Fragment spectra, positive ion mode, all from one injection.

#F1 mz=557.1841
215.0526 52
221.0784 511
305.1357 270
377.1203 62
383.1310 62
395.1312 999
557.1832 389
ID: C23H34NaO14+; most likely C23H34O14 as [M+Na]+. No structure assigned. Class: Prenol lipids. Elutes at 3.7 min.
Fragment ions: 557.1832 precursor; 395.1312 C17H24NaO9+; 383.1310 C16H24NaO9+; 377.1203 C17H22NaO8+; 305.1357 C15H22NaO5+; 221.0784 C10H14NaO4+; 215.0526 C7H12NaO6+

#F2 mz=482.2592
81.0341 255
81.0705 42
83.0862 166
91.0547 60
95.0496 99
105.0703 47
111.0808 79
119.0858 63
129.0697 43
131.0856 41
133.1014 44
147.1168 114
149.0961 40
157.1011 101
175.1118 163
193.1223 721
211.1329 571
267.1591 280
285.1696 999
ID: C21H40NO11+; most likely C21H36O11 as [M+NH4]+. No structure assigned. Elutes at 3.4 min.
Fragment ions: 285.1696 C15H25O5+; 211.1329 C12H19O3+; 193.1223 C12H17O2+; 175.1118 C12H15O+; 157.1011 C12H13+; 149.0961 C10H13O+; 147.1168 C11H15+; 133.1014 C10H13+; 131.0856 C10H11+; 129.0697 C10H9+; 119.0858 C9H11+; 111.0808 C7H11O+; 105.0703 C8H9+; 95.0496 C6H7O+; 91.0547 C7H7+; 83.0862 C6H11+; 81.0705 C6H9+; 81.0341 C5H5O+

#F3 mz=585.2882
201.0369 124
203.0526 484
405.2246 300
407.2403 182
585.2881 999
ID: C27H46NaO12+; most likely C27H46O12 as [M+Na]+. No structure assigned. Elutes at 3.6 min.
Fragment ions: 585.2881 precursor; 407.2403 C21H36NaO6+; 405.2246 C21H34NaO6+; 203.0526 C6H12NaO6+; 201.0369 C6H10NaO6+

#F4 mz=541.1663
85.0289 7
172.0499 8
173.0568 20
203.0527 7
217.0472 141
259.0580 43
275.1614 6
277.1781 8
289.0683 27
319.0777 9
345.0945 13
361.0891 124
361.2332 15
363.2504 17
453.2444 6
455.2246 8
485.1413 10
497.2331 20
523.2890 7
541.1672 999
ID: C26H30NaO11+; most likely C26H30O11 as [M+Na]+. No structure assigned. Elutes at 3.6 min.
Fragment ions: 541.1672 precursor; 485.1413 C23H26NaO10+ (C3H4O lost); 361.0891 C16H18NaO8+; 345.0945 C16H18NaO7+; 289.0683 C13H14NaO6+; 275.1614 C15H24NaO3+; 259.0580 C12H12NaO5+; 217.0472 C10H10NaO4+; 203.0527 C6H12NaO6+; 173.0568 C9H10NaO2+; 85.0289 C4H5O2+

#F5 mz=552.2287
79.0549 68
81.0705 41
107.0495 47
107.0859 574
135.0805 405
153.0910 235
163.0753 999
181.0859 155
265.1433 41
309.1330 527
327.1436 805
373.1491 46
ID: C23H38NO14+; most likely C23H34O14 as [M+NH4]+. No structure assigned. Elutes at 3.7 min.
Fragment ions: 373.1491 C17H25O9+; 327.1436 C16H23O7+; 309.1330 C16H21O6+; 265.1433 C15H21O4+; 181.0859 C10H13O3+; 163.0753 C10H11O2+; 153.0910 C9H13O2+; 135.0805 C9H11O+; 107.0859 C8H11+; 107.0495 C7H7O+; 81.0705 C6H9+; 79.0549 C6H7+

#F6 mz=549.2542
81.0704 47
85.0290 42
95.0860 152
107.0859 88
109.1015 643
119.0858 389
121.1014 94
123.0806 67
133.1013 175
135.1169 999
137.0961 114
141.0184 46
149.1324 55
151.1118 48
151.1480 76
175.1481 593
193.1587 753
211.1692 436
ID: Ion formula C25H41O13+; adduct and structure open. Elutes at 3.6 min.
Fragment ions: 211.1692 C13H23O2+; 193.1587 C13H21O+; 175.1481 C13H19+; 151.1480 C11H19+; 151.1118 C10H15O+; 149.1324 C11H17+; 141.0184 C6H5O4+; 137.0961 C9H13O+; 135.1169 C10H15+; 133.1013 C10H13+; 123.0806 C8H11O+; 121.1014 C9H13+; 119.0858 C9H11+; 109.1015 C8H13+; 107.0859 C8H11+; 95.0860 C7H11+; 85.0290 C4H5O2+; 81.0704 C6H9+

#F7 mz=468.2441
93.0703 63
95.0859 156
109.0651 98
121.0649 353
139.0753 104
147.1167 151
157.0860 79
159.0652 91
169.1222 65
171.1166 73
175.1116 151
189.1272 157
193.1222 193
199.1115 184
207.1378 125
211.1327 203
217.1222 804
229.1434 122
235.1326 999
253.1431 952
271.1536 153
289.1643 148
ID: C20H38NO11+; most likely C20H34O11 as [M+NH4]+. No structure assigned. Elutes at 3.3 min.
Fragment ions: 289.1643 C14H25O6+; 271.1536 C14H23O5+; 253.1431 C14H21O4+; 235.1326 C14H19O3+; 229.1434 C12H21O4+; 217.1222 C14H17O2+; 211.1327 C12H19O3+; 207.1378 C13H19O2+; 199.1115 C14H15O+; 193.1222 C12H17O2+; 189.1272 C13H17O+; 175.1116 C12H15O+; 171.1166 C13H15+; 169.1222 C10H17O2+; 159.0652 C7H11O4+; 157.0860 C8H13O3+; 147.1167 C11H15+; 139.0753 C8H11O2+; 121.0649 C8H9O+; 109.0651 C7H9O+; 95.0859 C7H11+; 93.0703 C7H9+

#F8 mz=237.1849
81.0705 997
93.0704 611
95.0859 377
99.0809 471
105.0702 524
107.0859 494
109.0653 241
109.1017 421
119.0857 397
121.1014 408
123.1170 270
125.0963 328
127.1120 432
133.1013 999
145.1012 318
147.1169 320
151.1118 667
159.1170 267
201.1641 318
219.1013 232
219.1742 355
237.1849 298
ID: Ion formula C15H25O2+; adduct and structure open. Elutes at 3.4 min.
Fragment ions: 237.1849 precursor; 219.1742 C15H23O+ (H2O lost); 201.1641 C15H21+ (2 H2O lost); 159.1170 C12H15+ (C3H10O2 lost); 151.1118 C10H15O+ (C5H10O lost); 147.1169 C11H15+ (C4H10O2 lost); 133.1013 C10H13+; 127.1120 C8H15O+; 125.0963 C8H13O+; 123.1170 C9H15+; 121.1014 C9H13+; 119.0857 C9H11+; 109.1017 C8H13+; 109.0653 C7H9O+; 107.0859 C8H11+; 105.0702 C8H9+; 99.0809 C6H11O+; 95.0859 C7H11+; 93.0704 C7H9+; 81.0705 C6H9+

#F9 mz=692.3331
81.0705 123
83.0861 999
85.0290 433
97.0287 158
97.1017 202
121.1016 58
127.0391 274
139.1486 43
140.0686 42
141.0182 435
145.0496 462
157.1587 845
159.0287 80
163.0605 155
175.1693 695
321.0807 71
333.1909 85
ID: C28H54NO18+; most likely C28H50O18 as [M+NH4]+. No structure assigned. Elutes at 3.3 min.
Fragment ions: 333.1909 C16H29O7+; 175.1693 C10H23O2+; 163.0605 C6H11O5+; 159.0287 C6H7O5+; 157.1587 C10H21O+; 145.0496 C6H9O4+; 141.0182 C6H5O4+; 139.1486 C10H19+; 127.0391 C6H7O3+; 121.1016 C9H13+; 97.1017 C7H13+; 97.0287 C5H5O2+; 85.0290 C4H5O2+; 83.0861 C6H11+; 81.0705 C6H9+

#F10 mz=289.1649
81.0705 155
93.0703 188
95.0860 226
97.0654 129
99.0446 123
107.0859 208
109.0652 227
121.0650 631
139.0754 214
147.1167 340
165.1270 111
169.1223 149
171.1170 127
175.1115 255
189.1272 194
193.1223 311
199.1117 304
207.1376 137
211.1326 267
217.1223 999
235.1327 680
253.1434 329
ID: C14H25O6+; most likely C14H24O6 as [M+H]+. No structure assigned. Elutes at 3.3 min.
Fragment ions: 253.1434 C14H21O4+ (2 H2O lost); 235.1327 C14H19O3+ (3 H2O lost); 217.1223 C14H17O2+ (H8O4 lost); 211.1326 C12H19O3+ (C2H6O3 lost); 207.1376 C13H19O2+ (CH6O4 lost); 199.1117 C14H15O+ (H10O5 lost); 193.1223 C12H17O2+ (C2H8O4 lost); 189.1272 C13H17O+; 175.1115 C12H15O+; 171.1170 C13H15+; 169.1223 C10H17O2+; 165.1270 C11H17O+; 147.1167 C11H15+; 139.0754 C8H11O2+; 121.0650 C8H9O+; 109.0652 C7H9O+; 107.0859 C8H11+; 99.0446 C5H7O2+; 97.0654 C6H9O+; 95.0860 C7H11+; 93.0703 C7H9+; 81.0705 C6H9+
Structure candidates for C14H24O6 [M+H]+, most likely first: 3,10-dihydroxy-4,9-dimethyldodec-6-enedioic acid, CC(CC=CCC(C)C(O)CC(=O)O)C(O)CC(=O)O, p=0.30; none of these, p=0.70

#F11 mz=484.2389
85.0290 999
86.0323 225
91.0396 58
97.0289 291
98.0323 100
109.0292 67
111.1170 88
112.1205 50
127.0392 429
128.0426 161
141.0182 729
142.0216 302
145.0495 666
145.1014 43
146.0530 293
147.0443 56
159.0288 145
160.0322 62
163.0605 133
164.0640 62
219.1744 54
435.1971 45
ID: C20H38NO12+; most likely C20H34O12 as [M+NH4]+. No structure assigned. Elutes at 3.5 min.
Fragment ions: 219.1744 C15H23O+; 163.0605 C6H11O5+; 159.0288 C6H7O5+; 147.0443 C9H7O2+; 145.1014 C11H13+; 145.0495 C6H9O4+; 141.0182 C6H5O4+; 127.0392 C6H7O3+; 111.1170 C8H15+; 109.0292 C6H5O2+; 97.0289 C5H5O2+; 91.0396 C3H7O3+; 85.0290 C4H5O2+

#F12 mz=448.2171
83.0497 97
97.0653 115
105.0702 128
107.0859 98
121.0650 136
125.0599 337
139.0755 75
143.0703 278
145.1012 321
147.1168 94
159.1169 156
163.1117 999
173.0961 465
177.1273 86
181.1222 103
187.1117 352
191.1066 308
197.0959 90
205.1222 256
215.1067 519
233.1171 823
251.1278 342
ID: C20H34NO10+; most likely C20H30O10 as [M+NH4]+. No structure assigned. Elutes at 3.6 min.
Fragment ions: 251.1278 C14H19O4+; 233.1171 C14H17O3+; 215.1067 C14H15O2+; 205.1222 C13H17O2+; 197.0959 C14H13O+; 191.1066 C12H15O2+; 187.1117 C13H15O+; 181.1222 C11H17O2+; 177.1273 C12H17O+; 173.0961 C12H13O+; 163.1117 C11H15O+; 159.1169 C12H15+; 147.1168 C11H15+; 145.1012 C11H13+; 143.0703 C7H11O3+; 139.0755 C8H11O2+; 125.0599 C7H9O2+; 121.0650 C8H9O+; 107.0859 C8H11+; 105.0702 C8H9+; 97.0653 C6H9O+; 83.0497 C5H7O+
Structure candidates for C20H30O10 [M+NH4]+, most likely first: CC(C=CC(=O)O)=CC=CCC(OC1OC(CO)C(O)C(O)C1O)C(C)CC(=O)O, p=0.41; none of these, p=0.59

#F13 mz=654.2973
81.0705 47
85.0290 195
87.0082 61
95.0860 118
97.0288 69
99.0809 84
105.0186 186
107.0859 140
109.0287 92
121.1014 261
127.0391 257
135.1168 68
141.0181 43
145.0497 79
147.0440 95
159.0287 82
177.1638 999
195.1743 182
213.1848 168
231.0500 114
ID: C28H48NO16+; most likely C28H44O16 as [M+NH4]+. No structure assigned. Elutes at 3.7 min.
Fragment ions: 231.0500 C9H11O7+; 213.1848 C13H25O2+; 195.1743 C13H23O+; 177.1638 C13H21+; 159.0287 C6H7O5+; 147.0440 C9H7O2+; 145.0497 C6H9O4+; 141.0181 C6H5O4+; 135.1168 C10H15+; 127.0391 C6H7O3+; 121.1014 C9H13+; 109.0287 C6H5O2+; 107.0859 C8H11+; 105.0186 C3H5O4+; 99.0809 C6H11O+; 97.0288 C5H5O2+; 95.0860 C7H11+; 87.0082 C3H3O3+; 85.0290 C4H5O2+; 81.0705 C6H9+

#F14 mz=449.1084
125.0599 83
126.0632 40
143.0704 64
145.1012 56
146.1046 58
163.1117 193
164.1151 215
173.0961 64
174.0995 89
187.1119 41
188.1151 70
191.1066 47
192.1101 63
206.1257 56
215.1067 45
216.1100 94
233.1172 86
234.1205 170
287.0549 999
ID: Ion formula C21H21O11+; adduct and structure open. Elutes at 3.6 min.
Fragment ions: 287.0549 C15H11O6+; 233.1172 C14H17O3+; 215.1067 C14H15O2+; 191.1066 C12H15O2+; 187.1119 C13H15O+; 173.0961 C12H13O+; 163.1117 C11H15O+; 145.1012 C11H13+; 143.0704 C7H11O3+; 125.0599 C7H9O2+

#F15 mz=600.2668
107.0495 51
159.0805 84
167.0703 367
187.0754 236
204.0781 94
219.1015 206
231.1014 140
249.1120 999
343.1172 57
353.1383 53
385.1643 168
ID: C28H42NO13+; most likely C28H38O13 as [M+NH4]+. No structure assigned. Elutes at 3.4 min.
Fragment ions: 249.1120 C14H17O4+; 231.1014 C14H15O3+; 219.1015 C13H15O3+; 187.0754 C12H11O2+; 167.0703 C9H11O3+; 159.0805 C11H11O+; 107.0495 C7H7O+

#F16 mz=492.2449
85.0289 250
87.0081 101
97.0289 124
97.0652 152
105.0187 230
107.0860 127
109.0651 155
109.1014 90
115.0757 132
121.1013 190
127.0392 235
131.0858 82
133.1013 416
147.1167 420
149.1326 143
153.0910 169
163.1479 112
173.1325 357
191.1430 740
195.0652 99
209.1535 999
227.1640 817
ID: C22H38NO11+; most likely C22H34O11 as [M+NH4]+. No structure assigned. Elutes at 3.5 min.
Fragment ions: 227.1640 C13H23O3+; 209.1535 C13H21O2+; 195.0652 C10H11O4+; 191.1430 C13H19O+; 173.1325 C13H17+; 163.1479 C12H19+; 153.0910 C9H13O2+; 149.1326 C11H17+; 147.1167 C11H15+; 133.1013 C10H13+; 131.0858 C10H11+; 127.0392 C6H7O3+; 121.1013 C9H13+; 115.0757 C6H11O2+; 109.1014 C8H13+; 109.0651 C7H9O+; 107.0860 C8H11+; 105.0187 C3H5O4+; 97.0652 C6H9O+; 97.0289 C5H5O2+; 87.0081 C3H3O3+; 85.0289 C4H5O2+

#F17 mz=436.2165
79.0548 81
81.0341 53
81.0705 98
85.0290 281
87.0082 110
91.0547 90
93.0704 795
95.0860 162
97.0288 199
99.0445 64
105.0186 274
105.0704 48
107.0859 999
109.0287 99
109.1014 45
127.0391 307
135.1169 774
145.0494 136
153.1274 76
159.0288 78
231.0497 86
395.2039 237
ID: C19H34NO10+; most likely C19H30O10 as [M+NH4]+. No structure assigned. Elutes at 3.5 min.
Fragment ions: 231.0497 C9H11O7+; 159.0288 C6H7O5+; 153.1274 C10H17O+; 145.0494 C6H9O4+; 135.1169 C10H15+; 127.0391 C6H7O3+; 109.1014 C8H13+; 109.0287 C6H5O2+; 107.0859 C8H11+; 105.0704 C8H9+; 105.0186 C3H5O4+; 99.0445 C5H7O2+; 97.0288 C5H5O2+; 95.0860 C7H11+; 93.0704 C7H9+; 91.0547 C7H7+; 87.0082 C3H3O3+; 85.0290 C4H5O2+; 81.0705 C6H9+; 81.0341 C5H5O+; 79.0548 C6H7+
Structure candidates for C19H30O10 [M+NH4]+, most likely first: CC(C)C1=CC(OC2OC(COC(=O)CC(=O)O)C(O)C(O)C2O)C(C)(O)CC1, p=0.11; CC(C)C1=C(OC2OC(COC(=O)CC(=O)O)C(O)C(O)C2O)CC(C)(O)CC1, p=0.04; none of these, p=0.85

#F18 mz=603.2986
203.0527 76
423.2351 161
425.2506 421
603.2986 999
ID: C27H48NaO13+; most likely C27H48O13 as [M+Na]+. No structure assigned. Elutes at 3.4 min.
Fragment ions: 603.2986 precursor; 425.2506 C21H38NaO7+; 423.2351 C21H36NaO7+; 203.0527 C6H12NaO6+
Structure candidates for C27H48O13 [M+Na]+, most likely first: C=CC(C)(CCC=C(C)CCC(OC1OC(CO)C(O)C(O)C1O)C(C)(C)O)OC1OC(CO)C(O)C(O)C1O (in silico), p=0.13; C=CC(C)(CCC=C(C)CCC(O)C(C)(C)OC1OC(CO)C(O)C(O)C1O)OC1OC(CO)C(O)C(O)C1O (in silico), p=0.05; none of these, p=0.82

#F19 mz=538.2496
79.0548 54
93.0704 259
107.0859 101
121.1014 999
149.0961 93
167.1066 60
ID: C23H40NO13+; most likely C23H36O13 as [M+NH4]+. No structure assigned. Elutes at 3.6 min.
Fragment ions: 167.1066 C10H15O2+; 149.0961 C10H13O+; 121.1014 C9H13+; 107.0859 C8H11+; 93.0704 C7H9+; 79.0548 C6H7+

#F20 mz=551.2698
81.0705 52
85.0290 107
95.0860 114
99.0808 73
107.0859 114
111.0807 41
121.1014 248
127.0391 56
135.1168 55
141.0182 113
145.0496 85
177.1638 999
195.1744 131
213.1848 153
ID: Ion formula C25H43O13+; adduct and structure open. Elutes at 3.5 min.
Fragment ions: 213.1848 C13H25O2+; 195.1744 C13H23O+; 177.1638 C13H21+; 145.0496 C6H9O4+; 141.0182 C6H5O4+; 135.1168 C10H15+; 127.0391 C6H7O3+; 121.1014 C9H13+; 111.0807 C7H11O+; 107.0859 C8H11+; 99.0808 C6H11O+; 95.0860 C7H11+; 85.0290 C4H5O2+; 81.0705 C6H9+

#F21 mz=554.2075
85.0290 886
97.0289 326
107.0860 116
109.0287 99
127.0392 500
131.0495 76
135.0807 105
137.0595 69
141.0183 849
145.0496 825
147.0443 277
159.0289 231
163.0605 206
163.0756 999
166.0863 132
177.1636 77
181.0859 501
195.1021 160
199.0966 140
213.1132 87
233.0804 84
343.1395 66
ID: The ion is best explained as C22H36NO15+. Elutes at 3.4 min.
Fragment ions: 343.1395 C16H23O8+; 233.0804 C13H13O4+; 213.1132 C11H17O4+; 199.0966 C10H15O4+; 195.1021 C11H15O3+; 181.0859 C10H13O3+; 177.1636 C13H21+; 166.0863 C9H12NO2+; 163.0756 C10H11O2+; 163.0605 C6H11O5+; 159.0289 C6H7O5+; 147.0443 C9H7O2+; 145.0496 C6H9O4+; 141.0183 C6H5O4+; 137.0595 C8H9O2+; 135.0807 C9H11O+; 131.0495 C9H7O+; 127.0392 C6H7O3+; 109.0287 C6H5O2+; 107.0860 C8H11+; 97.0289 C5H5O2+; 85.0290 C4H5O2+

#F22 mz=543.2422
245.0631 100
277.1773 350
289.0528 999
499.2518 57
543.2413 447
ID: C24H40NaO12+; most likely C24H40O12 as [M+Na]+. No structure assigned. Elutes at 3.4 min.
Fragment ions: 543.2413 precursor; 499.2518 C23H40NaO10+ (CO2 lost); 289.0528 C9H14NaO9+; 277.1773 C15H26NaO3+; 245.0631 C8H14NaO7+

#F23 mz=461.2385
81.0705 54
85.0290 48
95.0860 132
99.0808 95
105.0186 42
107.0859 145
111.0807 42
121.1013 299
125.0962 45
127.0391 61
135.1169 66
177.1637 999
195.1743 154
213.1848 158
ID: Ion formula C22H37O10+; adduct and structure open. Elutes at 3.6 min.
Fragment ions: 213.1848 C13H25O2+; 195.1743 C13H23O+; 177.1637 C13H21+; 135.1169 C10H15+; 127.0391 C6H7O3+; 125.0962 C8H13O+; 121.1013 C9H13+; 111.0807 C7H11O+; 107.0859 C8H11+; 105.0186 C3H5O4+; 99.0808 C6H11O+; 95.0860 C7H11+; 85.0290 C4H5O2+; 81.0705 C6H9+

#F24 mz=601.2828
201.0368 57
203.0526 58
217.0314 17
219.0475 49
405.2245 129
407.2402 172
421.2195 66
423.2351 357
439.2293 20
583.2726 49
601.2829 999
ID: C27H46NaO13+; most likely C27H46O13 as [M+Na]+. No structure assigned. Elutes at 3.7 min.
Fragment ions: 601.2829 precursor; 583.2726 C27H44NaO12+ (H2O lost); 423.2351 C21H36NaO7+; 421.2195 C21H34NaO7+; 407.2402 C21H36NaO6+; 405.2245 C21H34NaO6+; 219.0475 C6H12NaO7+; 217.0314 C6H10NaO7+; 203.0526 C6H12NaO6+; 201.0368 C6H10NaO6+

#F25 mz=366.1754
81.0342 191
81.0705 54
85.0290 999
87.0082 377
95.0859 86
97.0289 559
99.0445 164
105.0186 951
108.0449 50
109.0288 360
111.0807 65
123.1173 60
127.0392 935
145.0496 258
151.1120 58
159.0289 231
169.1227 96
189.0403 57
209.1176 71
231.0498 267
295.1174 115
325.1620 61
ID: C15H28NO9+; most likely C15H24O9 as [M+NH4]+. No structure assigned. Elutes at 3.6 min.
Fragment ions: 295.1174 C15H19O6+ (H9NO3 lost); 209.1176 C12H17O3+; 189.0403 C7H9O6+; 169.1227 C10H17O2+; 159.0289 C6H7O5+; 151.1120 C10H15O+; 145.0496 C6H9O4+; 127.0392 C6H7O3+; 123.1173 C9H15+; 111.0807 C7H11O+; 109.0288 C6H5O2+; 105.0186 C3H5O4+; 99.0445 C5H7O2+; 97.0289 C5H5O2+; 95.0859 C7H11+; 87.0082 C3H3O3+; 85.0290 C4H5O2+; 81.0705 C6H9+; 81.0342 C5H5O+
Structure candidates for C15H24O9 [M+NH4]+, most likely first: CCC=CCCOC1OC(COC(=O)CC(=O)O)C(O)C(O)C1O, p=0.43; none of these, p=0.57

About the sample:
Sample origin: Stachytarpheta cayennensis
Acquired on: Q Exactive
Preparation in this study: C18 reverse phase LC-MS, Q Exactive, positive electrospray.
Sample: material: plant; extract: methanol-water (4:1); latitude and longitude as deposited: 21.62 N, 158.02 W; method: C18 reverse phase, positive mode, Q Exactive
Project: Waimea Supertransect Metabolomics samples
